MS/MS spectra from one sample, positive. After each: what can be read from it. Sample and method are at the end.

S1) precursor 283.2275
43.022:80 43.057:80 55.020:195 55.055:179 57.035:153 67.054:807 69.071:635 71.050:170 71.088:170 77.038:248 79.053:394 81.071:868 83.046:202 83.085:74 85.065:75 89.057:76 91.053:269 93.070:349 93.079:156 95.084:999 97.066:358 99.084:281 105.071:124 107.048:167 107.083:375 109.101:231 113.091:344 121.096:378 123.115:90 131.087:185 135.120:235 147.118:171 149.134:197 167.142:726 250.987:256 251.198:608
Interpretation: Composition C17H31O3+; not identified further. Retention time: 7.4 min.
Peaks:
- 167.142: C11H19O+ loss of C6H12O2
- 149.134: C11H17+ loss of C6H14O3
- 147.118: C11H15+ loss of C6H16O3
- 131.087: C10H11+ loss of C7H20O3
- 109.101: C8H13+ loss of C9H18O3
- 107.048: C7H7O+ loss of C10H24O2
- 105.071: C8H9+ loss of C9H22O3
- 97.066: C6H9O+ loss of C11H22O2
- 95.084: C7H11+ loss of C10H20O3
- 93.070: C7H9+ loss of C10H22O3
- 91.053: C7H7+ loss of C10H24O3
- 85.065: C5H9O+ loss of C12H22O2
- 83.085: C6H11+
- 81.071: C6H9+
- 79.053: C6H7+
- 77.038: C6H5+
- 71.050: C4H7O+
- 69.071: C5H9+
- 67.054: C5H7+
- 55.055: C4H7+

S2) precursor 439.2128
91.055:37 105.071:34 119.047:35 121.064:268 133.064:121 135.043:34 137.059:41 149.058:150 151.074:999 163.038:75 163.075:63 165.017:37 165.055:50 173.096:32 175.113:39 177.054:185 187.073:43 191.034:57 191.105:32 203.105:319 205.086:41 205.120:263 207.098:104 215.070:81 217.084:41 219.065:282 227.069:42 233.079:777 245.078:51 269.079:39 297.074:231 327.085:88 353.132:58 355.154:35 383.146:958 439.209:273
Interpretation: Ion C26H31O6+, likely [M+H]+ of C26H30O6; structure open. Retention time: 7.4 min.
Peaks:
- 439.209: precursor
- 383.146: C22H23O6+ loss of C4H8
- 327.085: C18H15O6+ loss of C8H16
- 297.074: C17H13O5+ loss of C9H18O
- 233.079: C13H13O4+
- 227.069: C14H11O3+
- 219.065: C12H11O4+
- 215.070: C13H11O3+
- 205.086: C12H13O3+
- 203.105: C13H15O2+
- 191.034: C10H7O4+
- 177.054: C10H9O3+
- 165.055: C9H9O3+
- 163.075: C10H11O2+
- 151.074: C9H11O2+
- 149.058: C9H9O2+
- 137.059: C8H9O2+
- 133.064: C9H9O+
- 121.064: C8H9O+

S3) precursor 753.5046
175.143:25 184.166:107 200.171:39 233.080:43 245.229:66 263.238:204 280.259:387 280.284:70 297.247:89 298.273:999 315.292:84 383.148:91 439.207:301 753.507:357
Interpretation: Unknown. Retention time: 7.4 min.

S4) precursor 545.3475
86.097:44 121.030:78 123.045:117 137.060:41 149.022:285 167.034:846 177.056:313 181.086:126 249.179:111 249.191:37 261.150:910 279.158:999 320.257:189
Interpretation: Ion C32H49O7+, likely [M+H]+ of C32H48O7; structure open. Likely class: Benzene and substituted derivatives. Retention time: 7.4 min.
Peaks:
- 279.158: C16H23O4+
- 261.150: C16H21O3+
- 181.086: C10H13O3+
- 167.034: C8H7O4+
- 149.022: C8H5O3+
- 137.060: C8H9O2+
- 123.045: C7H7O2+
- 121.030: C7H5O2+

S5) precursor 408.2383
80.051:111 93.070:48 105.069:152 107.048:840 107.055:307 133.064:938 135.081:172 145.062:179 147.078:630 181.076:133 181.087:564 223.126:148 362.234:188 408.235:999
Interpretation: Composition C22H34NO6+; not identified further. Retention time: 7.5 min.
Peaks:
- 408.235: precursor
- 362.234: C21H32NO4+ loss of CH2O2
- 181.087: C10H13O3+
- 135.081: C9H11O+
- 133.064: C9H9O+
- 107.048: C7H7O+
- 105.069: C8H9+
- 93.070: C7H9+

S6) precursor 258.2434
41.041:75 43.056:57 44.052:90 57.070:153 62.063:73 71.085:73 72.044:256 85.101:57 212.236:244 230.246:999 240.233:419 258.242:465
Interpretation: Ion C15H32NO2+, likely [M+H]+ of C15H31NO2; structure open. Likely class: Carboxylic acids and derivatives. Retention time: 7.5 min.
Chance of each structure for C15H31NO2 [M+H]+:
- CCCCCCCCCCCCN(C=O)CCO (in silico), p=20%
- something else, p=80%
Peaks:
- 258.242: precursor
- 240.233: C15H30NO+ loss of H2O
- 230.246: C14H32NO+ loss of CO
- 212.236: C14H30N+ loss of CH2O2
- 85.101: C6H13+ loss of C9H19NO2
- 72.044: C3H6NO+ loss of C12H26O
- 71.085: C5H11+ loss of C10H21NO2
- 57.070: C4H9+
- 43.056: C3H7+

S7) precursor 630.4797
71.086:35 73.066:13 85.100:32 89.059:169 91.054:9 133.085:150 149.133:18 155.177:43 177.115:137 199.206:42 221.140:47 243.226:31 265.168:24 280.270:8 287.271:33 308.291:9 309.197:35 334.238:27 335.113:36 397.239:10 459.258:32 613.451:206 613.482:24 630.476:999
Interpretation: Composition C31H68NO11+; not identified further. Likely class: Organooxygen compounds. Retention time: 7.5 min.
Peaks:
- 630.476: precursor
- 613.451: C31H65O11+ loss of NH3
- 334.238: C20H32NO3+
- 287.271: C21H35+
- 221.140: C10H21O5+
- 199.206: C13H27O+
- 149.133: C11H17+
- 133.085: C6H13O3+
- 91.054: C7H7+
- 89.059: C4H9O2+
- 85.100: C6H13+
- 73.066: C4H9O+
- 71.086: C5H11+

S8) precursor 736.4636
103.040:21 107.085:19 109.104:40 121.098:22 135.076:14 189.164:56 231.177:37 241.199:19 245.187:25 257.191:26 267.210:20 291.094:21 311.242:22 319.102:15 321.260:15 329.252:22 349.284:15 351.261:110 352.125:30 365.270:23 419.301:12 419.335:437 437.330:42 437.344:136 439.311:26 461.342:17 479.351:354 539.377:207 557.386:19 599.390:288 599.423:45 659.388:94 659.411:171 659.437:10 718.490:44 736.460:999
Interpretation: Composition C40H66NO11+; not identified further. Retention time: 7.5 min.
Peaks:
- 736.460: precursor
- 659.411: C38H59O9+ loss of C2H7NO2
- 599.390: C36H55O7+ loss of C4H11NO4
- 479.351: C32H47O3+
- 365.270: C22H37O4+
- 352.125: C13H22NO10+
- 291.094: C8H19O11+
- 267.210: C20H27+
- 257.191: C18H25O+
- 189.164: C14H21+
- 107.085: C8H11+
- 103.040: C4H7O3+

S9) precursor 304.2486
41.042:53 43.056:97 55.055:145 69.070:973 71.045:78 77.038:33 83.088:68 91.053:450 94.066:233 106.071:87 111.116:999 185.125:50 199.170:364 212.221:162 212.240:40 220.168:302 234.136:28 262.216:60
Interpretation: Composition C16H34NO4+; not identified further. Retention time: 7.5 min.
Peaks:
- 220.168: C14H22NO+ loss of C2H12O3
- 199.170: C12H23O2+ loss of C4H11NO2
- 111.116: C8H15+ loss of C8H19NO4
- 91.053: C7H7+
- 69.070: C5H9+
- 55.055: C4H7+
- 43.056: C3H7+

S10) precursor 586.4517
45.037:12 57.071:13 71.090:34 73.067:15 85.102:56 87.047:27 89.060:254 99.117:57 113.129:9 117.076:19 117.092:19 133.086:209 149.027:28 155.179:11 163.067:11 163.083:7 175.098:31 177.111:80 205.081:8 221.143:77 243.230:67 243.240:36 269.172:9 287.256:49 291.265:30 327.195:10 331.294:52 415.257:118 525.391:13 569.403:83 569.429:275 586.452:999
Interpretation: Ion C29H64NO10+, likely [M+NH4]+ of C29H60O10; structure open. Likely class: Organooxygen compounds. Retention time: 7.6 min.
Chance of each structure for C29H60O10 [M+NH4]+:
- CCCCCCCCCCCOCCOCCOCCOCCOCCOCCOCCOCCOCCO, p=49%
- something else, p=51%
Peaks:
- 586.452: precursor
- 569.429: C29H61O10+ loss of NH3
- 415.257: C18H39O10+ loss of C11H25N
- 287.256: C17H35O3+
- 243.230: C15H31O2+
- 177.111: C8H17O4+
- 175.098: C8H15O4+
- 133.086: C6H13O3+
- 117.092: C6H13O2+
- 99.117: C7H15+
- 89.060: C4H9O2+
- 85.102: C6H13+
- 57.071: C4H9+

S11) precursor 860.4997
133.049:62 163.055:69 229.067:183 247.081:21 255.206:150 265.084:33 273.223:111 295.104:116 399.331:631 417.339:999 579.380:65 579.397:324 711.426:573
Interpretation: Composition C43H74NO16+; not identified further. Retention time: 7.6 min.
Peaks:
- 711.426: C38H63O12+ loss of C5H11NO4
- 417.339: C27H45O3+
- 295.104: C11H19O9+
- 273.223: C19H29O+
- 229.067: C17H9O+
- 163.055: C13H7+
- 133.049: C5H9O4+

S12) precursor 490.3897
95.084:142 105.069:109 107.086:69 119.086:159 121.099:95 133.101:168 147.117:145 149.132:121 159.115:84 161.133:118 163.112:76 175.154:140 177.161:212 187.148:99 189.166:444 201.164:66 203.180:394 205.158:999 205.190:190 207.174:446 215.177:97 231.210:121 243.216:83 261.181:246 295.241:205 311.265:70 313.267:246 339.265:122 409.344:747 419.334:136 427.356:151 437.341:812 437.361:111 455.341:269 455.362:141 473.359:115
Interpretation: Ion C30H52NO4+, likely [M+NH4]+ of C30H48O4; structure open. Likely class: Prenol lipids. Retention time: 7.6 min.
Chance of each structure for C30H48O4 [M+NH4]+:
- Maslinic acid, CC1(C)CCC2(C(=O)O)CCC3(C)C(=CCC4C5(C)CC(O)C(O)C(C)(C)C5CCC43C)C2C1, p=12%
- Corosolic acid, CC1CCC2(C(=O)O)CCC3(C)C(=CCC4C5(C)CC(O)C(O)C(C)(C)C5CCC43C)C2C1C, p=10%
- something else, p=78%
Peaks:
- 473.359: C30H49O4+ loss of NH3
- 437.361: C27H49O4+ loss of C3H3N
- 437.341: C30H45O2+ loss of 2 H2O + NH3
- 427.356: C29H47O2+ loss of CH5NO2
- 419.334: C30H43O+ loss of H9NO3
- 409.344: C29H45O+ loss of CH7NO3
- 231.210: C17H27+
- 207.174: C14H23O+
- 205.158: C14H21O+
- 203.180: C15H23+
- 201.164: C15H21+
- 189.166: C14H21+
- 187.148: C14H19+
- 163.112: C11H15O+
- 161.133: C12H17+
- 149.132: C11H17+
- 147.117: C11H15+
- 133.101: C10H13+
- 119.086: C9H11+
- 107.086: C8H11+
- 105.069: C8H9+

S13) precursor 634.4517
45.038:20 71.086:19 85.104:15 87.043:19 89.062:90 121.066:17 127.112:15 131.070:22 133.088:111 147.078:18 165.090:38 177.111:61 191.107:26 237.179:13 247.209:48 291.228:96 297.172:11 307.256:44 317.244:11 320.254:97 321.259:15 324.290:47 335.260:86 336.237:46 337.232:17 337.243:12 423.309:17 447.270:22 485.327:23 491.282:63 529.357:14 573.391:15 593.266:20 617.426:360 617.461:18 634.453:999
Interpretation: Composition C33H64NO10+; not identified further. Likely class: Phenol ethers. Retention time: 7.6 min.
Peaks:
- 634.453: precursor
- 617.426: C33H61O10+ loss of NH3
- 491.282: C24H43O10+ loss of C9H21N
- 336.237: C16H34NO6+
- 324.290: C20H38NO2+
- 191.107: C12H15O2+
- 177.111: C8H17O4+
- 165.090: C10H13O2+
- 131.070: C6H11O3+
- 127.112: C8H15O+
- 121.066: C8H9O+
- 87.043: C4H7O2+
- 71.086: C5H11+

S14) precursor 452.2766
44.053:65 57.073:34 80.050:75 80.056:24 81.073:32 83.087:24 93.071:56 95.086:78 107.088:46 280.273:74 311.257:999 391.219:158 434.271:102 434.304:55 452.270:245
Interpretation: lysophosphatidylethanolamine; LPE 16:1; C21H42NO7P; [M+H]+. Retention time: 7.6 min.
Peaks:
- 434.271: C21H41NO6P+ loss of H2O
- 311.257: C19H35O3+ loss of C2H8NO4P
- 95.086: C7H11+
- 93.071: C7H9+
- 80.050: C5H6N+

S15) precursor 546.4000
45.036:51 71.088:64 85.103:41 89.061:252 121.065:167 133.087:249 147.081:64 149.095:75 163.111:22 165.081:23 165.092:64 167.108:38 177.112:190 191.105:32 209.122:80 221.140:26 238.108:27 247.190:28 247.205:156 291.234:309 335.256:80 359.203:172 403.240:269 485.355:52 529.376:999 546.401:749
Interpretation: Ion C29H56NO8+, likely [M+NH4]+ of C29H52O8; structure open. Likely class: Benzene and substituted derivatives. Retention time: 7.7 min.
Chance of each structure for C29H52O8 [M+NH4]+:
- CCCCCCC(C)(C)c1ccc(OCCOCCOCCOCCOCCOCCOCCO)cc1, p=31%
- CCCCCCCCCc1ccc(OCCOCCOCCOCCOCCOCCOCCO)cc1, p=15%
- CCC(C)CCC(CC)c1ccc(OCCOCCOCCOCCOCCOCCOCCO)cc1, p=5%
- CC(C)CCCCCCc1ccc(OCCOCCOCCOCCOCCOCCOCCO)cc1, p=4%
- something else, p=45%
Peaks:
- 546.401: precursor
- 529.376: C29H53O8+ loss of NH3
- 291.234: C19H31O2+
- 247.205: C17H27O+
- 165.092: C10H13O2+
- 149.095: C10H13O+
- 147.081: C10H11O+
- 121.065: C8H9O+
- 85.103: C6H13+

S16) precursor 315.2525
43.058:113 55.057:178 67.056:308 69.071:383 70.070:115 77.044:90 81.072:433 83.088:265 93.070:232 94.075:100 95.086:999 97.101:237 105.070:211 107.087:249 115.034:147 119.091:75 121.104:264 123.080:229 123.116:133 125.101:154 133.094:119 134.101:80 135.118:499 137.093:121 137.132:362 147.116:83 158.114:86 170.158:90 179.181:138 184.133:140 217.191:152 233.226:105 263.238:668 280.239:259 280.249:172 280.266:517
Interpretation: Composition C18H35O4+; not identified further. Retention time: 7.7 min.
Peaks:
- 233.226: C17H29+ loss of CH6O4
- 179.181: C13H23+ loss of C5H12O4
- 147.116: C11H15+ loss of C7H20O4
- 137.132: C10H17+ loss of C8H18O4
- 135.118: C10H15+ loss of C8H20O4
- 123.116: C9H15+ loss of C9H20O4
- 123.080: C8H11O+ loss of C10H24O3
- 107.087: C8H11+
- 105.070: C8H9+
- 97.101: C7H13+
- 95.086: C7H11+
- 93.070: C7H9+
- 69.071: C5H9+

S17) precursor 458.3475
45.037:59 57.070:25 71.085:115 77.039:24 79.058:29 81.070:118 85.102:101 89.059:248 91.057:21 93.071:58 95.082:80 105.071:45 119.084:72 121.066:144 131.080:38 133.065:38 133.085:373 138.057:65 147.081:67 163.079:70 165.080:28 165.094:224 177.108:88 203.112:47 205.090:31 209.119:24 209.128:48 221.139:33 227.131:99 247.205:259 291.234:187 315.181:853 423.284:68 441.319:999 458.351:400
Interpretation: Ion C25H48NO6+, likely [M+NH4]+ of C25H44O6; structure open. Likely class: Benzene and substituted derivatives. Retention time: 7.7 min.
Chance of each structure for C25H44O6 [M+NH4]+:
- CCCCCCC(C)(C)c1ccc(OCCOCCOCCOCCOCCO)cc1, p=50%
- CCCCCCCCCc1ccc(OCCOCCOCCOCCOCCO)cc1, p=6%
- CCC(C)CCC(CC)c1ccc(OCCOCCOCCOCCOCCO)cc1, p=4%
- CCCCCC(C)(CC)c1ccc(OCCOCCOCCOCCOCCO)cc1, p=4%
- something else, p=36%
Peaks:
- 458.351: precursor
- 441.319: C25H45O6+ loss of NH3
- 315.181: C16H27O6+ loss of C9H21N
- 247.205: C17H27O+
- 147.081: C10H11O+
- 121.066: C8H9O+
- 105.071: C8H9+
- 93.071: C7H9+
- 85.102: C6H13+
- 81.070: C6H9+
- 71.085: C5H11+

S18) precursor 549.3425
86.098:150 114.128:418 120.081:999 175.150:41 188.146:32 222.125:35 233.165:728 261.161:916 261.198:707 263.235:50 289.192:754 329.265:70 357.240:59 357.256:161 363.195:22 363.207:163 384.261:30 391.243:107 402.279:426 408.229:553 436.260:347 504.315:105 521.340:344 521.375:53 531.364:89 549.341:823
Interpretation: Ion C32H45N4O4+, likely [M+H]+ of C32H44N4O4; structure open. Likely class: Carboxylic acids and derivatives. Retention time: 7.7 min.
Peaks:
- 549.341: precursor
- 408.229: C24H30N3O3+ loss of C8H15NO
- 402.279: C28H36NO+ loss of C4H9N3O3
- 391.243: C30H31+ loss of C2H14N4O4
- 363.207: C23H27N2O2+ loss of C9H18N2O2
- 357.240: C23H33O3+ loss of C9H12N4O
- 289.192: C17H25N2O2+
- 261.198: C16H25N2O+
- 261.161: C15H21N2O2+
- 233.165: C14H21N2O+
- 120.081: C8H10N+
- 114.128: C7H16N+
- 86.098: C5H12N+

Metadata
Source given for the study: unidentified soil organisms
Instrument: TripleTOF 5600
Method: positive mode, TripleTOF 5600
Material: soil
Dataset: Nitrogen deposition soil samples
Repository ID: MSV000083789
